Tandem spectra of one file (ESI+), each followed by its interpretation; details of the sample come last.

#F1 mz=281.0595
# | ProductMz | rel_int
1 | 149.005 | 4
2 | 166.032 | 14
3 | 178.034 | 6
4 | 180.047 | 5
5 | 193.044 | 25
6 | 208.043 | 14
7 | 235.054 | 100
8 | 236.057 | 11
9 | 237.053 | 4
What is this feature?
C12H13N2O4S+; most likely C12H12N2O4S as [M+H]+. No structure assigned. It comes off at 174 s.
Fragment ions: 149.005 C8H5OS+ | 166.032 C8H8NOS+ | 180.047 C9H10NOS+ | 193.044 C9H9N2OS+ | 208.043 C10H10NO2S+ | 235.054 C11H11N2O2S+

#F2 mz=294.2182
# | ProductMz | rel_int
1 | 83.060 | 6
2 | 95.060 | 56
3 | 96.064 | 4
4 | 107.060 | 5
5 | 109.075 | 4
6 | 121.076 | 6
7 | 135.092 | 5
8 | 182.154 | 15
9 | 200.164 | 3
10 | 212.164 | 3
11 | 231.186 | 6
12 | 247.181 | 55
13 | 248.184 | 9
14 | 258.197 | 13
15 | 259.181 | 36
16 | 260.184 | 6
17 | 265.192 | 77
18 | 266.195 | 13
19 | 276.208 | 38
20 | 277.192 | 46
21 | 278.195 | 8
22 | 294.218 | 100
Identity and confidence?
C16H28N3O2+; most likely C16H27N3O2 as [M+H]+. No structure assigned. It comes off at 177 s.
Fragment ions: 83.060 C4H7N2+ | 95.060 C5H7N2+ | 107.060 C6H7N2+ | 109.075 C6H9N2+ | 121.076 C7H9N2+ | 135.092 C8H11N2+ | 182.154 C11H20NO+ | 200.164 C11H22NO2+ | 212.164 C12H22NO2+ | 231.186 C15H23N2+ | 247.181 C15H23N2O+ | 258.197 C16H24N3+ | 259.181 C16H23N2O+ | 265.192 C15H25N2O2+ | 276.208 C16H26N3O+ | 277.192 C16H25N2O2+ | 294.218 C16H28N3O2+ precursor
Ranked candidates for C16H27N3O2 [M+H]+: 0.19 O=C(O)CCCCCCCCCC1NCCc2[nH]cnc21 (in silico) | 0.81 not listed

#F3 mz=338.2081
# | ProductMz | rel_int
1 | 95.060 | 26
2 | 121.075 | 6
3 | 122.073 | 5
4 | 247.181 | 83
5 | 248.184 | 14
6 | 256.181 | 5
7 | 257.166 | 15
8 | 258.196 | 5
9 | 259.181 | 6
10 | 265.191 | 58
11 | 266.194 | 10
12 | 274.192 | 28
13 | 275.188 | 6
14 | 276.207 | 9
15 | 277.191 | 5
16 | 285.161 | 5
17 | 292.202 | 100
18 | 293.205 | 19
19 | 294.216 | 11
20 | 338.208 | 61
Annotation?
C17H28N3O4+ fits the precursor and fragments; [M+H]+ of C17H27N3O4. Structure not assigned. It comes off at 185 s.
Fragment ions: 95.060 C5H7N2+ | 121.075 C7H9N2+ | 247.181 C15H23N2O+ | 256.181 C16H22N3+ | 257.166 C16H21N2O+ | 258.196 C16H24N3+ | 259.181 C16H23N2O+ | 265.191 C15H25N2O2+ | 274.192 C16H24N3O+ | 276.207 C16H26N3O+ | 277.191 C16H25N2O2+ | 292.202 C16H26N3O2+ | 338.208 C17H28N3O4+ precursor

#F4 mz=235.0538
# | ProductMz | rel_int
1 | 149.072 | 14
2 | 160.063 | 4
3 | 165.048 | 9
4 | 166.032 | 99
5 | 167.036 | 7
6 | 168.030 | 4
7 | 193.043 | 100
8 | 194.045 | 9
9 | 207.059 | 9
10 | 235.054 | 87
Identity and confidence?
Ion formula C11H11N2O2S+; adduct and structure open. It comes off at 185 s.
Fragment ions: 149.072 C8H9N2O+ | 165.048 C8H9N2S+ | 166.032 C8H8NOS+ | 193.043 C9H9N2OS+ | 207.059 C10H11N2OS+ | 235.054 C11H11N2O2S+ precursor

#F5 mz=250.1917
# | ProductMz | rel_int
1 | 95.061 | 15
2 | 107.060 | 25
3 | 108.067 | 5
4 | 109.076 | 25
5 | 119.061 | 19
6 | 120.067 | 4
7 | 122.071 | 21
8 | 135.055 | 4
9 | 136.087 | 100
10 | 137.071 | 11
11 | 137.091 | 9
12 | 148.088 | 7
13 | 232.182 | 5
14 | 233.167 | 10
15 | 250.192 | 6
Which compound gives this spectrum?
C14H24N3O+; most likely C14H23N3O as [M+H]+. No structure assigned. It comes off at 195 s.
Fragment ions: 95.061 C5H7N2+ | 107.060 C6H7N2+ | 109.076 C6H9N2+ | 119.061 C7H7N2+ | 122.071 C6H8N3+ | 135.055 C7H7N2O+ | 136.087 C7H10N3+ | 137.071 C7H9N2O+ | 148.088 C8H10N3+ | 232.182 C14H22N3+ | 250.192 C14H24N3O+ precursor

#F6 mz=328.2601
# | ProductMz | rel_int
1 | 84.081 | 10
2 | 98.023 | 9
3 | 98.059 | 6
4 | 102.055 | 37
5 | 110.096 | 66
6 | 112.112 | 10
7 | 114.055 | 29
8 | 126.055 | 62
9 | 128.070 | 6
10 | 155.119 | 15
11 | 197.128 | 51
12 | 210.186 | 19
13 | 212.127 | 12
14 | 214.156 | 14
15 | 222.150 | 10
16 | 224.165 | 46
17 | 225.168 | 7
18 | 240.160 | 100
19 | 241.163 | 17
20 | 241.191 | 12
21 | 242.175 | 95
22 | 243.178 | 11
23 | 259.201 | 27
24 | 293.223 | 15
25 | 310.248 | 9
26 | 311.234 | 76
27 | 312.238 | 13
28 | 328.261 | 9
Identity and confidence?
Best ion formula, uncertain: C17H34N3O3+. It comes off at 208 s.
Fragment ions: 84.081 C5H10N+ | 98.023 C4H4NO2+ | 98.059 C5H8NO+ | 102.055 C4H8NO2+ | 110.096 C7H12N+ | 112.112 C7H14N+ | 114.055 C5H8NO2+ | 126.055 C6H8NO2+ | 128.070 C6H10NO2+ | 197.128 C10H17N2O2+ | 210.186 C13H24NO+ | 212.127 C11H18NO3+ | 214.156 C10H20N3O2+ | 224.165 C13H22NO2+ | 240.160 C13H22NO3+ | 241.191 C13H25N2O2+ | 242.175 C13H24NO3+ | 259.201 C13H27N2O3+ | 293.223 C17H29N2O2+ | 310.248 C17H32N3O2+ | 311.234 C17H31N2O3+ | 328.261 C17H34N3O3+ precursor

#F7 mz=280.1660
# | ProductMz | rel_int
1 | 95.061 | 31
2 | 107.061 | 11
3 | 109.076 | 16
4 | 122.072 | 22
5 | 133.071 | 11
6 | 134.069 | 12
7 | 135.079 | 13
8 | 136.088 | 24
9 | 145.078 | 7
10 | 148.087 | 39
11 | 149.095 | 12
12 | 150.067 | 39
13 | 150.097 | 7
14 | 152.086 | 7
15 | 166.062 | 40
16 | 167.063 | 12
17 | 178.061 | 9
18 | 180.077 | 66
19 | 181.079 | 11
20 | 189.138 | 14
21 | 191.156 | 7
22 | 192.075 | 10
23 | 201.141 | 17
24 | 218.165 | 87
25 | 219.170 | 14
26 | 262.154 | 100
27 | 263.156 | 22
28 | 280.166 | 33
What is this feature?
C14H22N3O3+; most likely C14H21N3O3 as [M+H]+. No structure assigned. It comes off at 223 s.
Fragment ions: 95.061 C5H7N2+ | 107.061 C6H7N2+ | 109.076 C6H9N2+ | 122.072 C6H8N3+ | 135.079 C7H9N3+• | 136.088 C9H12O+• | 148.087 C8H10N3+ | 149.095 C10H13O+ | 150.067 C7H8N3O+ | 166.062 C7H8N3O2+ | 178.061 C8H8N3O2+ | 180.077 C8H10N3O2+ | 189.138 C12H17N2+ | 218.165 C13H20N3+ | 262.154 C14H20N3O2+ | 280.166 C14H22N3O3+ precursor

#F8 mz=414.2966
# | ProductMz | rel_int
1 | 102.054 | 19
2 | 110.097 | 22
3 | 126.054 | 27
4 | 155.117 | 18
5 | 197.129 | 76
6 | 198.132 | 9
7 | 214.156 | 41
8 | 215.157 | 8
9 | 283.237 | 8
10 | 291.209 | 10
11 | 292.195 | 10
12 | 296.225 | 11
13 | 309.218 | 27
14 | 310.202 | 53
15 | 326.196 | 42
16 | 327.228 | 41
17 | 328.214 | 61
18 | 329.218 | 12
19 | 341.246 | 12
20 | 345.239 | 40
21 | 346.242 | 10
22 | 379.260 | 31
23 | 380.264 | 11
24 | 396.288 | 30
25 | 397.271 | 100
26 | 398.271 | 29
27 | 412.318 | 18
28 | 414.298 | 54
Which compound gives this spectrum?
Best ion formula, uncertain: C21H40N3O5+. It comes off at 223 s.
Fragment ions: 102.054 C4H8NO2+ | 110.097 C7H12N+ | 126.054 C6H8NO2+ | 155.117 C8H15N2O+ | 197.129 C10H17N2O2+ | 296.225 C20H28N2+• | 309.218 C17H29N2O3+ | 310.202 C17H28NO4+ | 326.196 C17H28NO5+ | 327.228 C17H31N2O4+ | 328.214 C20H28N2O2+• | 341.246 C21H31N3O+• | 345.239 C17H33N2O5+ | 379.260 C21H35N2O4+ | 397.271 C21H37N2O5+ | 414.298 C21H40N3O5+ precursor

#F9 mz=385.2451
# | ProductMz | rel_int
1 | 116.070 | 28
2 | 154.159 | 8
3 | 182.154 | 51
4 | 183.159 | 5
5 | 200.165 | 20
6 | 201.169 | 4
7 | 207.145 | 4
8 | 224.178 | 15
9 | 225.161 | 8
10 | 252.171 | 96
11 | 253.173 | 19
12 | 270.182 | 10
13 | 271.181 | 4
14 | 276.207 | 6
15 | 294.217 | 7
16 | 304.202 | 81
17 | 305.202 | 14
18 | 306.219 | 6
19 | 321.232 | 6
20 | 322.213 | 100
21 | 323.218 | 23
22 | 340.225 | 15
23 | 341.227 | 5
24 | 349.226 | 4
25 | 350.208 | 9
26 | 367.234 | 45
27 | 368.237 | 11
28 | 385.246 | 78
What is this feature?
Best ion formula, uncertain: C18H33N4O5+. It comes off at 226 s.
Fragment ions: 116.070 C5H10NO2+ | 154.159 C10H20N+ | 182.154 C11H20NO+ | 200.165 C11H22NO2+ | 207.145 C7H19N4O3+ | 252.171 C13H22N3O2+ | 270.182 C13H24N3O3+ | 271.181 C17H23N2O+ | 276.207 C16H26N3O+ | 304.202 C17H26N3O2+ | 322.213 C17H28N3O3+ | 350.208 C18H28N3O4+ | 367.234 C18H31N4O4+ | 385.246 C18H33N4O5+ precursor

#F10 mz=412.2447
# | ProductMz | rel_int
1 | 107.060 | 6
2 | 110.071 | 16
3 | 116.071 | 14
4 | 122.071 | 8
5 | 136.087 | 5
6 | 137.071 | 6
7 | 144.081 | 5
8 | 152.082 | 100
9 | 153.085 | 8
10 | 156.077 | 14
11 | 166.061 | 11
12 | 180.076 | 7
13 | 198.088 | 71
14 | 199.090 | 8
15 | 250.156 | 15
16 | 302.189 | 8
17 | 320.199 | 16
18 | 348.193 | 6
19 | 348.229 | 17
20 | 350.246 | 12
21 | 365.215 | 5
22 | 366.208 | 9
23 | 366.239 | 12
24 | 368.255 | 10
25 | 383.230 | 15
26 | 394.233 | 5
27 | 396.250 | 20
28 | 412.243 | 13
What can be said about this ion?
Best ion formula, uncertain: C20H34N3O6+. It comes off at 231 s.
Fragment ions: 107.060 C6H7N2+ | 110.071 C5H8N3+ | 116.071 C5H10NO2+ | 122.071 C6H8N3+ | 136.087 C7H10N3+ | 137.071 C7H9N2O+ | 152.082 C7H10N3O+ | 156.077 C6H10N3O2+ | 166.061 C7H8N3O2+ | 198.088 C8H12N3O3+ | 250.156 C13H20N3O2+ | 320.199 C19H28O4+• | 348.229 C19H30N3O3+ | 366.239 C19H32N3O4+ | 368.255 C19H34N3O4+ | 394.233 C20H32N3O5+ | 412.243 C20H34N3O6+ precursor

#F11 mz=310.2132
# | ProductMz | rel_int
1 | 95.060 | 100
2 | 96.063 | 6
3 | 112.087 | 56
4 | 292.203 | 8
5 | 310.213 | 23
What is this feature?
C16H28N3O3+; most likely C16H27N3O3 as [M+H]+. No structure assigned. Class: Fatty Acyls. It comes off at 233 s.
Fragment ions: 95.060 C5H7N2+ | 112.087 C5H10N3+ | 292.203 C16H26N3O2+ | 310.213 C16H28N3O3+ precursor
Ranked candidates for C16H27N3O3 [M+H]+: 0.19 O=C(O)CCCCCCCCCC(=O)NCCc1cnc[nH]1 (in silico) | 0.81 not listed

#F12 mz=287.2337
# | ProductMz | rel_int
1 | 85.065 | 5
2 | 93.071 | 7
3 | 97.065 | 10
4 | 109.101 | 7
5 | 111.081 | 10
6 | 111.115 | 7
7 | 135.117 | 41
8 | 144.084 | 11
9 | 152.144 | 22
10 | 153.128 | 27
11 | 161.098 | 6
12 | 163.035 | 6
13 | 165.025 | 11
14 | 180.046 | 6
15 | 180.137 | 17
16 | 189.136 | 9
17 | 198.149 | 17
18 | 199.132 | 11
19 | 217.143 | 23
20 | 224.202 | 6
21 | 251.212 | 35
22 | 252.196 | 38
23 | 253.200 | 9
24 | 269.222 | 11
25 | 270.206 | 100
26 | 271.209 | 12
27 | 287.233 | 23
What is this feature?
C15H31N2O3+; most likely C15H30N2O3 as [M+H]+. No structure assigned. Class: Fatty Acyls. It comes off at 233 s.
Fragment ions: 85.065 C5H9O+ | 93.071 C7H9+ | 97.065 C6H9O+ | 109.101 C8H13+ | 111.081 C7H11O+ | 135.117 C10H15+ | 152.144 C10H18N+ | 153.128 C10H17O+ | 198.149 C11H20NO2+ | 199.132 C11H19O3+ | 251.212 C15H27N2O+ | 252.196 C15H26NO2+ | 269.222 C15H29N2O2+ | 270.206 C15H28NO3+ | 287.233 C15H31N2O3+ precursor
Ranked candidates for C15H30N2O3 [M+H]+: 0.19 NCCCCNC(=O)CCCCCCCCCC(=O)O (in silico) | 0.81 not listed

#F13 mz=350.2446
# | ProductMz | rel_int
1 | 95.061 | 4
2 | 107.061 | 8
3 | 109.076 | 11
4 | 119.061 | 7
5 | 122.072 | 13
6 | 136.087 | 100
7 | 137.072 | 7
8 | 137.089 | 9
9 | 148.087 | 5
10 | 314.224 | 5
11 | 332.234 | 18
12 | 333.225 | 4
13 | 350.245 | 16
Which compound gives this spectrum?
Formula only (level 4): C19H31N3O3, [M+H]+. It comes off at 239 s.
Fragment ions: 95.061 C5H7N2+ | 107.061 C6H7N2+ | 109.076 C6H9N2+ | 119.061 C7H7N2+ | 122.072 C6H8N3+ | 136.087 C7H10N3+ | 148.087 C8H10N3+ | 314.224 C19H28N3O+ | 332.234 C19H30N3O2+ | 350.245 C19H32N3O3+ precursor

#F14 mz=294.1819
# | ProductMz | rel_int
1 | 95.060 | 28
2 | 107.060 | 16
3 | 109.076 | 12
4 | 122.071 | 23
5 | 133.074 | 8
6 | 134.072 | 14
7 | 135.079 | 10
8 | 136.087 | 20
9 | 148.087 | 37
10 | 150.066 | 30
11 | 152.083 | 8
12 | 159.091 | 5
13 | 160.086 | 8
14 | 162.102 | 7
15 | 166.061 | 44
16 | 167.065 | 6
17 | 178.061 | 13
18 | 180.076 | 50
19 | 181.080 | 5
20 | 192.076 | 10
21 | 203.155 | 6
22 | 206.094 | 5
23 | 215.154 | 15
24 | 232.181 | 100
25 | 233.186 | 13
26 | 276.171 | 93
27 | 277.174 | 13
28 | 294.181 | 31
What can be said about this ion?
Best ion formula, uncertain: C15H24N3O3+. It comes off at 252 s.
Fragment ions: 95.060 C5H7N2+ | 107.060 C6H7N2+ | 109.076 C6H9N2+ | 122.071 C6H8N3+ | 134.072 C7H8N3+ | 136.087 C7H10N3+ | 148.087 C8H10N3+ | 150.066 C7H8N3O+ | 152.083 C7H10N3O+ | 159.091 C10H11N2+ | 160.086 C9H10N3+ | 162.102 C9H12N3+ | 166.061 C7H8N3O2+ | 178.061 C8H8N3O2+ | 180.076 C8H10N3O2+ | 192.076 C9H10N3O2+ | 203.155 C13H19N2+ | 215.154 C14H19N2+ | 232.181 C14H22N3+ | 276.171 C15H22N3O2+ | 294.181 C15H24N3O3+ precursor

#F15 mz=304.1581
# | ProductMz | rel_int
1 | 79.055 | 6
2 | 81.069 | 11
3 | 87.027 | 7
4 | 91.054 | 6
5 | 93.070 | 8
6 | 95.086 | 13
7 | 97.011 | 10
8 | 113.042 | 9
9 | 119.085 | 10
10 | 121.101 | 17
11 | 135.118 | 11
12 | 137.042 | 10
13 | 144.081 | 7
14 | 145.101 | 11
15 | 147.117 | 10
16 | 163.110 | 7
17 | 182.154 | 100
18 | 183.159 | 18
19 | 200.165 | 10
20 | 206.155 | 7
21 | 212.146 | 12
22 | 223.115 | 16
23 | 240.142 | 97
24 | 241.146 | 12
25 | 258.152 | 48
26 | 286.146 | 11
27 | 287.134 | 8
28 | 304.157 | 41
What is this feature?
C14H26NO4S+; most likely C14H25NO4S as [M+H]+. No structure assigned. Class: Carboxylic acids and derivatives. It comes off at 261 s.
Fragment ions: 79.055 C6H7+ | 81.069 C6H9+ | 87.027 C4H7S+ | 91.054 C7H7+ | 93.070 C7H9+ | 95.086 C7H11+ | 97.011 C5H5S+ | 113.042 C6H9S+ | 119.085 C9H11+ | 121.101 C9H13+ | 135.118 C10H15+ | 137.042 C8H9S+ | 145.101 C11H13+ | 147.117 C11H15+ | 182.154 C11H20NO+ | 200.165 C11H22NO2+ | 223.115 C13H19OS+ | 240.142 C13H22NOS+ | 258.152 C13H24NO2S+ | 304.157 C14H26NO4S+ precursor
Ranked candidates for C14H25NO4S [M+H]+: 0.15 O=C(O)CCCCCCCCCC1NC(C(=O)O)CS1 (in silico) | 0.03 O=C(O)CCCCCCCC=CCNC(CS)C(=O)O (in silico) | 0.82 not listed

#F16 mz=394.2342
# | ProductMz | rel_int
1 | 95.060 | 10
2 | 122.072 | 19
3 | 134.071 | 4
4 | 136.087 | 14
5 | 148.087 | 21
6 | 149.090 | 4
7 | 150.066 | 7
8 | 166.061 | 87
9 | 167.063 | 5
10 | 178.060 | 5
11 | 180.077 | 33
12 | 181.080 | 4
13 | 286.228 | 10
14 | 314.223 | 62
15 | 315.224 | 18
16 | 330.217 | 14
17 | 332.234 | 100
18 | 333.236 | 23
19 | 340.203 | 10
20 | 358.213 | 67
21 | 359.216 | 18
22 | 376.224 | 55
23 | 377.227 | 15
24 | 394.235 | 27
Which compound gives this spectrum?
C20H32N3O5+; most likely C20H31N3O5 as [M+H]+. No structure assigned. It comes off at 274 s.
Fragment ions: 95.060 C5H7N2+ | 122.072 C6H8N3+ | 134.071 C7H8N3+ | 136.087 C7H10N3+ | 148.087 C8H10N3+ | 150.066 C7H8N3O+ | 166.061 C7H8N3O2+ | 178.060 C8H8N3O2+ | 180.077 C8H10N3O2+ | 286.228 C18H28N3+ | 314.223 C19H28N3O+ | 330.217 C19H28N3O2+ | 332.234 C19H30N3O2+ | 340.203 C20H26N3O2+ | 358.213 C20H28N3O3+ | 376.224 C20H30N3O4+ | 394.235 C20H32N3O5+ precursor

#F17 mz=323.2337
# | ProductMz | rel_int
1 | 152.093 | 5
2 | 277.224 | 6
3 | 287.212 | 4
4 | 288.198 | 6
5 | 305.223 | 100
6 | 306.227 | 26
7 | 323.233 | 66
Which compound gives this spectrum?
Ion formula C18H31N2O3+; adduct and structure open. It comes off at 287 s.
Fragment ions: 287.212 C18H27N2O+ | 305.223 C18H29N2O2+ | 323.233 C18H31N2O3+ precursor

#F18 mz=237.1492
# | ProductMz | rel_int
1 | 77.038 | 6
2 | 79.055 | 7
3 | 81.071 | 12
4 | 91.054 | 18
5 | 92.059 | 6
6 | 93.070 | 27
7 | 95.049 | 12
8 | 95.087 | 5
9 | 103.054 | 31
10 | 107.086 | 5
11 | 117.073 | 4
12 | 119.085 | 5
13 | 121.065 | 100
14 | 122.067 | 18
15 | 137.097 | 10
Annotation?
C14H21O3+; most likely C14H20O3 as [M+H]+. No structure assigned. Class: Phenols. It comes off at 300 s.
Fragment ions: 77.038 C6H5+ | 79.055 C6H7+ | 81.071 C6H9+ | 91.054 C7H7+ | 93.070 C7H9+ | 95.049 C6H7O+ | 103.054 C8H7+ | 107.086 C8H11+ | 119.085 C9H11+ | 121.065 C8H9O+

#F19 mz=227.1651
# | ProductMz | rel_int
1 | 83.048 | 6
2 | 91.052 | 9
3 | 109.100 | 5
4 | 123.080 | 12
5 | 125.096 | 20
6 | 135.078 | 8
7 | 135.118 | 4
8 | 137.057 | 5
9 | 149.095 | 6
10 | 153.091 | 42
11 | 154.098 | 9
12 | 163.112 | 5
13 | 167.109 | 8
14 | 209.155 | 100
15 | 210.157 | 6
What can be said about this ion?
C13H23O3+; most likely C13H22O3 as [M+H]+. No structure assigned. It comes off at 305 s.
Fragment ions: 123.080 C8H11O+ | 125.096 C8H13O+ | 153.091 C9H13O2+ | 163.112 C11H15O+ | 209.155 C13H21O2+

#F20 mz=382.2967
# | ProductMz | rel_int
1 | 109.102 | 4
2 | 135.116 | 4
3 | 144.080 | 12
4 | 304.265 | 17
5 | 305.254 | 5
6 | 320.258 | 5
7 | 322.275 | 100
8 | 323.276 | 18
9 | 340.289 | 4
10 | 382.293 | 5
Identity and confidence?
Ion formula C22H40NO4+; adduct and structure open. It comes off at 321 s.
Fragment ions: 109.102 C8H13+ | 320.258 C20H34NO2+ | 322.275 C20H36NO2+ | 382.293 C22H40NO4+ precursor

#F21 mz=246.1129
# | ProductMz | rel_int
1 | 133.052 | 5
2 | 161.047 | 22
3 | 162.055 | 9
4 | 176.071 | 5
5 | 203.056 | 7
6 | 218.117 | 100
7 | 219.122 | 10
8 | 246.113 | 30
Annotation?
Ion formula C14H16NO3+; adduct and structure open. Class: Quinolines and derivatives. It comes off at 331 s.
Fragment ions: 161.047 C9H7NO2+• | 162.055 C9H8NO2+ | 176.071 C10H10NO2+ | 218.117 C13H16NO2+ | 246.113 C14H16NO3+ precursor

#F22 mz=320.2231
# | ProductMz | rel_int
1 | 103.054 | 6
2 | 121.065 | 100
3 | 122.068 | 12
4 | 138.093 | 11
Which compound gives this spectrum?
Formula only (level 4): ion C19H30NO3+; adduct uncertain. It comes off at 340 s.
Fragment ions: 103.054 C8H7+ | 121.065 C8H9O+

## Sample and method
Mass spectrometer: maXis
Run details: material: synthetic N-acyl amide mixture from C20:2 fatty acid; method: LC-MS/MS positive mode, maXis Q-ToF; run type: standard
Title: Synthetic mixtures of acyl amides
Accession: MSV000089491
